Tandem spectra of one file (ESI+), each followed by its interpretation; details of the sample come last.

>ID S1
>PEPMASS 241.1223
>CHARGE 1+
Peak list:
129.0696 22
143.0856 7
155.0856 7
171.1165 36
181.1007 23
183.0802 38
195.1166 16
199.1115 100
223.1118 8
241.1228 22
Ion formula C16H17O2+; adduct and structure open. Confidence 1.00. Observed at 250 s.

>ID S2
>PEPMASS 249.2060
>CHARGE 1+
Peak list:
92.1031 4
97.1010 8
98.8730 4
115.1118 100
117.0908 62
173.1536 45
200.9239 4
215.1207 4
Assigned ions: 117.0908 C6H13O2+, 115.1118 C7H15O+. Ion C13H29O4+, likely [M+H]+ of C13H28O4; structure open. Confidence 0.98. Observed at 236 s.
Candidates for C13H28O4 [M+H]+, with the chance of each: Tri(propylene glycol) butyl ether, CCCCOCC(C)OCC(C)OCC(C)O, p=30% | 2-[2-(2-butoxypropoxy)propoxy]propan-1-ol, CCCCOC(C)COC(C)COC(C)CO, p=8% | 1-[1-(2-butoxypropoxy)propan-2-yloxy]propan-2-ol, CCCCOC(C)COCC(C)OCC(C)O, p=4% | something else, p=58%

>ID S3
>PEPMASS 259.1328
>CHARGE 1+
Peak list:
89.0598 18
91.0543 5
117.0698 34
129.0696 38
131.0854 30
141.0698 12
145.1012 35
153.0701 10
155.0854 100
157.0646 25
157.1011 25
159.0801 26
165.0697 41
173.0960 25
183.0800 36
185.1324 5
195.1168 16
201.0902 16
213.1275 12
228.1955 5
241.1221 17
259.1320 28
Ion formula C16H19O3+; adduct and structure open. Confidence 1.00. Observed at 241 s.

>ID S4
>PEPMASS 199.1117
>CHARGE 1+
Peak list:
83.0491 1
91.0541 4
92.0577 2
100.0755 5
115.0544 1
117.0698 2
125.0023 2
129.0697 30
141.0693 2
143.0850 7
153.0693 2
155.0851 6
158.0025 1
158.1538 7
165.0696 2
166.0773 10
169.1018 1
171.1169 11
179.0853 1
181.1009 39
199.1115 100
Ion formula C14H15O+; adduct and structure open. Confidence 1.00. Observed at 250 s.

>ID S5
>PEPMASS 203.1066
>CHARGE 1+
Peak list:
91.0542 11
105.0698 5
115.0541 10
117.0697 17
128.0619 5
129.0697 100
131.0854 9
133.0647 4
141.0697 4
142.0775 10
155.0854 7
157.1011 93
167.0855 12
Assigned ions: 167.0855 C13H11+, 157.1011 C12H13+, 129.0697 C10H9+, 117.0697 C9H9+. Ion formula C13H15O2+; adduct and structure open. Confidence 1.00. Observed at 235 s.

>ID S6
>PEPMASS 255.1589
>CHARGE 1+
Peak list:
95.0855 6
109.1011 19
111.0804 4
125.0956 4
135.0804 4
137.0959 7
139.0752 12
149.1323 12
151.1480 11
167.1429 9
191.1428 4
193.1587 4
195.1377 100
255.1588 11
Fragment formulas: 195.1377 C12H19O2+, 139.0752 C8H11O2+, 109.1011 C8H13+. Ion formula C14H23O4+; adduct and structure open. Confidence 0.99. Observed at 248 s.

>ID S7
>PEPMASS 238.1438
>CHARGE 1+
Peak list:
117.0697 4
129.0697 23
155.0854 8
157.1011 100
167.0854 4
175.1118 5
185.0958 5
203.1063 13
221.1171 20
Ion formula C13H20NO3+; adduct and structure open. Confidence 1.00. Observed at 236 s.

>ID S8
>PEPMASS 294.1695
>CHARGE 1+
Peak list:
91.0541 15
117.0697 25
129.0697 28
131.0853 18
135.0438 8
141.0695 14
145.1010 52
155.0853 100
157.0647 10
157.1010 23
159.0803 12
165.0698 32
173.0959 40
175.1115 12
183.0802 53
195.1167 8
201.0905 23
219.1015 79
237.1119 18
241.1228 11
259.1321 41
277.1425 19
Ion formula C16H24NO4+; adduct and structure open. Confidence 0.99. Observed at 242 s.

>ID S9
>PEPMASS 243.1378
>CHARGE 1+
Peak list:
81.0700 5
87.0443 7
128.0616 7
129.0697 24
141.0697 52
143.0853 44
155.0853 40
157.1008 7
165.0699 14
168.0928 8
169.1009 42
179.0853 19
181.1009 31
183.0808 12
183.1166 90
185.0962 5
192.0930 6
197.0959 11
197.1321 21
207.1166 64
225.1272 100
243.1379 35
Ion formula C16H19O2+; adduct and structure open. Confidence 1.00. Observed at 241 s.
Candidates, with the chance of each: 6-[2-[(E)-3-hydroxybut-1-enyl]phenyl]hex-5-enoic acid, CC(O)C=Cc1ccccc1C=CCCCC(=O)O as [M+H-H2O]+, p=38% | O=C1CCC2(O1)C1CCC2Cc2ccccc2C1 as [M+H]+, p=4% | O=C(O)CCC1(O)C2CCC1Cc1ccccc1C2 as [M+H-H2O]+, p=3% | something else, p=55%

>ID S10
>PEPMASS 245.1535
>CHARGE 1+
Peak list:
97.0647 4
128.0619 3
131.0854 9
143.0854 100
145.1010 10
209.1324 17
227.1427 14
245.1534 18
Peaks explained: 227.1427 C16H19O+, 209.1324 C16H17+, 143.0854 C11H11+. Ion formula C16H21O2+; adduct and structure open. Confidence 1.00. Observed at 245 s.

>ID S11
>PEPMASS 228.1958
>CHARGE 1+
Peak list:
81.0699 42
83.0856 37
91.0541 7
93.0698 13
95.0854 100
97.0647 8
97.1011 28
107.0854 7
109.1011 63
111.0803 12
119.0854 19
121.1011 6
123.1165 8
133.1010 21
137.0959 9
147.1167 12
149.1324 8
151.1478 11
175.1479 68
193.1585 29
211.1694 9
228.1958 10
Ion formula C13H26NO2+; adduct and structure open. Class: Fatty Acyls. Confidence 1.00. Observed at 242 s.

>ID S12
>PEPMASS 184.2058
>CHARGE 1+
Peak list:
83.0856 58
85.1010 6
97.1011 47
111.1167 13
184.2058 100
Fragment formulas: 111.1167 C8H15+, 97.1011 C7H13+, 83.0856 C6H11+. Ion formula C12H26N+; adduct and structure open. Class: Organonitrogen compounds. Confidence 1.00. Observed at 244 s.

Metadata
Organism or sample type: Pseudomonas
Instrument: Q Exactive
This injection: fraction: 20
Project: Fractions Pseudomonas
